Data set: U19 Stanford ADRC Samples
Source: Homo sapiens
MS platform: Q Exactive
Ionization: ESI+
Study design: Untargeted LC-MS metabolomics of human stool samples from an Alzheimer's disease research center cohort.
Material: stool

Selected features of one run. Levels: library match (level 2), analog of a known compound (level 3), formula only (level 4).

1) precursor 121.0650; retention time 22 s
(56.050,0.09)
(74.060,0.16)
(91.054,0.22) = C7H7+ loss of CH2O
(93.070,0.37) = C7H9+ loss of CO
(94.073,0.03)
(95.049,0.13) = C6H7O+ loss of C2H2
(102.055,0.04)
(103.054,0.26) = C8H7+ loss of H2O
(104.058,0.02)
(121.065,1.00) = C8H9O+ precursor
-> The ion is C8H9O+. (p = 1.00)

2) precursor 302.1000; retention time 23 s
(70.065,0.40) = C4H8N+
(84.081,0.39) = C5H10N+
(86.097,0.37) = C5H12N+
(100.076,0.35) = C5H10NO+
(116.071,0.64) = C5H10NO2+
(133.061,0.25)
(213.123,0.24)
(243.170,0.24)
(283.138,0.24)
(302.100,1.00) = C11H21KNO6+ precursor
-> C11H21KNO6+; most likely C11H21NO6 as [M+K]+. No structure assigned. Likely class: Carboxylic acids and derivatives. This ion alone may not settle the call. (p = 0.90)

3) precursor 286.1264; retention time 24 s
(70.065,0.26) = C4H8N+
(84.081,0.06) = C5H10N+
(113.021,0.14) = C3H6NaO3+
(154.084,0.13) = C6H13NNaO2+
(171.050,0.15)
(196.095,0.41) = C8H15NNaO3+ loss of C3H6O3
(211.108,0.14)
(268.116,0.07) = C11H19NNaO5+ loss of H2O
(269.113,0.15)
(286.126,1.00) = C11H21NNaO6+ precursor
-> The ion is C11H21NNaO6+. Likely class: Carboxylic acids and derivatives. (p = 0.94)

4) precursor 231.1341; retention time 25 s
(86.097,0.13) = C5H12N+
(100.076,0.19) = C5H10NO+
(154.086,0.14) = C8H12NO2+ loss of C2H7NO2
(171.113,0.26) = C8H15N2O2+ loss of C2H4O2
(182.082,0.16) = C9H12NO3+ loss of CH7NO
(189.124,0.42) = C8H17N2O3+ loss of C2H2O
(200.092,0.31) = C9H14NO4+ loss of CH5N
(213.124,0.72) = C10H17N2O3+ loss of H2O
(214.108,1.00) = C10H16NO4+ loss of NH3
(231.134,0.14) = C10H19N2O4+ precursor
-> The ion is C10H19N2O4+. (p = 0.98)

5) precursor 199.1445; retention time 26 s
(72.081,0.11) = C4H10N+
(137.108,0.15) = C8H13N2+ loss of C2H6O2
(151.123,0.16) = C9H15N2+ loss of CH4O2
(154.086,0.07) = C8H12NO2+ loss of C2H7N
(163.087,0.16)
(181.097,0.18)
(181.134,0.70) = C10H17N2O+ loss of H2O
(182.082,0.07)
(182.137,0.08)
(199.145,1.00) = C10H19N2O2+ precursor
-> Tentative composition C10H19N2O2+. (p = 0.74)

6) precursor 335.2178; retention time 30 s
(84.081,0.66) = C5H10N+
(86.097,0.16) = C5H12N+
(154.123,0.24) = C9H16NO+
(164.107,0.17) = C10H14NO+
(173.165,0.08) = C9H21N2O+
(251.176,1.00) = C14H23N2O2+ loss of CH8O4
(252.179,0.18)
(281.186,0.21) = C15H25N2O3+ loss of 3 H2O
(317.207,0.22) = C15H29N2O5+ loss of H2O
(335.218,0.17) = C15H31N2O6+ precursor
-> C15H31N2O6+; most likely C15H30N2O6 as [M+H]+. No structure assigned. (p = 0.97).
Chance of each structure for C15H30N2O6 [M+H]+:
- CCCC(=O)NCCCCCNCC(=O)C(O)C(O)C(O)CO (in silico): 11%
- none of these: 89%

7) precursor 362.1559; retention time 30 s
(72.081,0.72) = C4H10N+
(86.097,1.00) = C5H12N+
(102.055,0.53) = C4H8NO2+
(118.086,0.65) = C5H12NO2+
(120.066,0.97) = C4H10NO3+
(181.061,0.47) = C8H9N2O3+
(197.129,0.42) = C10H17N2O2+
(201.124,0.71) = C9H17N2O3+
(215.139,0.95) = C10H19N2O3+
(217.082,0.61) = C8H13N2O5+
-> C14H24N3O8+; most likely C14H23N3O8 as [M+H]+. No structure assigned. (p = 0.97)

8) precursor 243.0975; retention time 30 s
(69.034,0.04) = C4H5O+
(70.065,0.03)
(73.029,0.03) = C3H5O2+
(81.034,0.06) = C5H5O+
(99.044,0.13) = C5H7O2+
(117.055,0.21) = C5H9O3+
(127.050,1.00) = C5H7N2O2+
(128.054,0.06)
(180.066,0.03)
(225.123,0.04)
-> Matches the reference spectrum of Thymidine. Formula C10H14N2O5, ion [M+H]+, structure Cc1cn(C2CC(O)C(CO)O2)c(=O)nc1O. Regioisomers cannot be ruled out by MS2. Belongs to Pyrimidine nucleosides.

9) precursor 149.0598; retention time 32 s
(56.050,0.12)
(79.054,0.38) = C6H7+ loss of C3H2O2
(84.045,0.25)
(102.055,0.11)
(103.054,1.00) = C8H7+ loss of CH2O2
(104.053,0.12)
(107.049,0.55) = C7H7O+ loss of C2H2O
(128.020,0.10)
(131.049,0.11) = C9H7O+ loss of H2O
(133.032,0.11)
-> C9H9O2+; most likely C9H8O2 as [M+H]+. No structure assigned. (p = 0.99)

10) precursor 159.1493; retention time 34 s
(86.060,0.11) = C4H8NO+ loss of C4H11N
(86.097,0.16) = C5H12N+ loss of C3H7NO
(100.039,0.03)
(100.076,1.00) = C5H10NO+ loss of C3H9N
(101.060,0.04)
(101.079,0.02)
(113.964,0.09)
(142.123,0.42) = C8H16NO+ loss of NH3
(143.126,0.04)
(159.149,0.09) = C8H19N2O+ precursor
-> C8H19N2O+; most likely C8H18N2O as [M+H]+. No structure assigned. (p = 0.90)

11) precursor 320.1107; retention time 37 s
(84.081,0.15) = C5H10N+
(86.097,0.17) = C5H12N+
(171.051,0.10)
(188.069,0.18) = C9H11NNaO2+
(230.079,0.28) = C11H13NNaO3+ loss of C3H6O3
(237.160,0.19)
(258.134,0.10)
(286.129,0.11)
(302.100,0.10) = C14H17NNaO5+ loss of H2O
(320.111,1.00) = C14H19NNaO6+ precursor
-> C14H19NNaO6+; most likely C14H19NO6 as [M+Na]+. No structure assigned. Likely class: Carboxylic acids and derivatives. (p = 0.97)

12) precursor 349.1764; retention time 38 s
(86.097,0.33) = C5H12N+
(105.070,0.98) = C8H9+
(120.066,0.09) = C4H10NO3+
(201.124,0.72) = C9H17N2O3+
(202.127,0.15)
(229.118,0.11) = C10H17N2O4+
(267.134,0.28) = C13H19N2O4+ loss of C5H6O
(289.155,0.13) = C16H21N2O3+ loss of C2H4O2
(295.166,0.08) = C15H23N2O4+ loss of C3H2O
(349.176,1.00) = C18H25N2O5+ precursor
-> C18H25N2O5+; most likely C18H24N2O5 as [M+H]+. No structure assigned. (p = 0.74)

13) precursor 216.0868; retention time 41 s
(70.065,0.17) = C4H8N+
(72.081,0.39) = C4H10N+
(116.071,0.26) = C5H10NO2+
(124.076,0.12) = C7H10NO+ loss of C2H4O4
(152.071,1.00) = C8H10NO2+ loss of CH2O2 + H2O
(170.081,0.78) = C8H12NO3+ loss of CH2O2
(181.050,0.31) = C9H9O4+ loss of H2O + NH3
(181.086,0.14)
(198.077,0.34) = C9H12NO4+ loss of H2O
(199.061,0.15) = C9H11O5+ loss of NH3
-> C9H14NO5+; most likely C9H13NO5 as [M+H]+. No structure assigned. (p = 0.94)

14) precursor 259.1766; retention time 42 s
(84.045,0.57) = C4H6NO+
(86.097,0.93) = C5H12N+
(102.055,0.16) = C4H8NO2+
(129.066,0.13) = C5H9N2O2+
(132.102,0.91) = C6H14NO2+
(158.093,0.20) = C6H12N3O2+
(175.119,0.12) = C6H15N4O2+ loss of C5H8O
(197.129,1.00) = C10H17N2O2+ loss of CH6N2O
(243.134,0.84)
(259.177,0.58) = C11H23N4O3+ precursor
-> C11H23N4O3+; most likely C11H22N4O3 as [M+H]+. No structure assigned. Likely class: Carboxylic acids and derivatives. (p = 0.90)

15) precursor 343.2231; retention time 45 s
(70.066,0.11) = C4H8N+
(84.081,0.08) = C5H10N+
(105.034,0.07) = C7H5O+
(163.075,0.11) = C10H11O2+
(180.139,0.83) = C11H18NO+
(216.123,0.33) = C10H18NO4+
(238.144,0.14) = C13H20NO3+
(252.160,0.09) = C14H22NO3+ loss of C3H9NO2
(325.212,0.16) = C17H29N2O4+ loss of H2O
(343.223,1.00) = C17H31N2O5+ precursor
-> C17H31N2O5+; most likely C17H30N2O5 as [M+H]+. No structure assigned. (p = 0.95)

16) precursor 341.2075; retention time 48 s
(84.081,0.17) = C5H10N+
(86.060,0.17) = C4H8NO+
(163.076,0.11) = C10H11O2+
(178.123,0.82) = C11H16NO+
(180.139,0.11) = C11H18NO+
(216.123,0.78) = C10H18NO4+
(238.144,0.40) = C13H20NO3+
(250.144,0.22) = C14H20NO3+ loss of C3H9NO2
(323.197,0.28) = C17H27N2O4+ loss of H2O
(341.207,1.00) = C17H29N2O5+ precursor
-> C17H29N2O5+; most likely C17H28N2O5 as [M+H]+. No structure assigned. (p = 0.91)

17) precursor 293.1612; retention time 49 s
(84.081,0.07) = C5H10N+
(86.097,0.07) = C5H12N+
(110.071,0.12) = C5H8N3+
(127.098,0.09) = C5H11N4+
(130.087,0.09) = C6H12NO2+
(215.118,0.12) = C13H15N2O+ loss of CH6N2O2
(230.139,0.08)
(257.140,0.36) = C14H17N4O+ loss of 2 H2O
(275.150,1.00) = C14H19N4O2+ loss of H2O
(276.157,0.13)
-> Formula only (level 4): C14H20N4O3, [M+H]+.

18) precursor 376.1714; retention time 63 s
(86.097,0.91) = C5H12N+
(102.055,0.32) = C4H8NO2+
(132.102,0.50) = C6H14NO2+
(140.047,0.36) = C7H8O3+•
(155.071,0.41) = C8H11O3+
(181.061,0.52) = C8H9N2O3+
(199.061,0.81) = C9H11O5+
(199.072,0.27) = C8H11N2O4+
(217.082,1.00) = C8H13N2O5+
(245.077,0.44) = C9H13N2O6+
-> C15H26N3O8+; most likely C15H25N3O8 as [M+H]+. No structure assigned. Likely class: Polypeptides. (p = 0.98)

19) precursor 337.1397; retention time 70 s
(130.065,0.23) = C9H8N+
(132.081,0.23) = C9H10N+
(146.060,0.47) = C9H8NO+
(156.081,0.30) = C11H10N+
(188.056,0.34) = C7H10NO5+
(188.071,0.98) = C11H10NO2+
(229.097,1.00) = C13H13N2O2+
(301.118,0.23) = C16H17N2O4+ loss of 2 H2O
(302.103,0.61) = C16H16NO5+ loss of H2O + NH3
(319.128,0.37) = C16H19N2O5+ loss of H2O
-> C16H21N2O6+; most likely C16H20N2O6 as [M+H]+. No structure assigned. (p = 0.98).
Chance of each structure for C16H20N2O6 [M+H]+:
- NC(Cc1cn(C2OCC(O)C(O)C2O)c2ccccc12)C(=O)O: 8%
- NC(Cc1c(C2OCC(O)C(O)C2O)[nH]c2ccccc12)C(=O)O: 8%
- NC(Cc1cn(C2OC(CO)C(O)C2O)c2ccccc12)C(=O)O (in silico): 5%
- O=C(O)C1Cc2c([nH]c3ccccc23)C(C(O)C(O)C(O)CO)N1: 5%
- none of these: 74%

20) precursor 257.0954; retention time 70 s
(89.060,0.52)
(111.081,0.17) = C7H11O+
(133.032,0.24) = C5H9O2S+
(133.086,0.28)
(145.076,0.08) = C9H9N2+
(193.080,0.15) = C10H13N2S+ loss of CH2O2 + H2O
(239.085,1.00) = C11H15N2O2S+ loss of H2O
(239.149,0.30)
(240.088,0.14)
(257.096,0.29) = C11H17N2O3S+ precursor
-> C11H17N2O3S+; most likely C11H16N2O3S as [M+H]+. No structure assigned. (p = 0.76).
Chance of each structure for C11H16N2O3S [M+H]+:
- Ozolinone, CN1C(=O)C(N2CCCCC2)SC1=CC(=O)O: 36%
- none of these: 64%
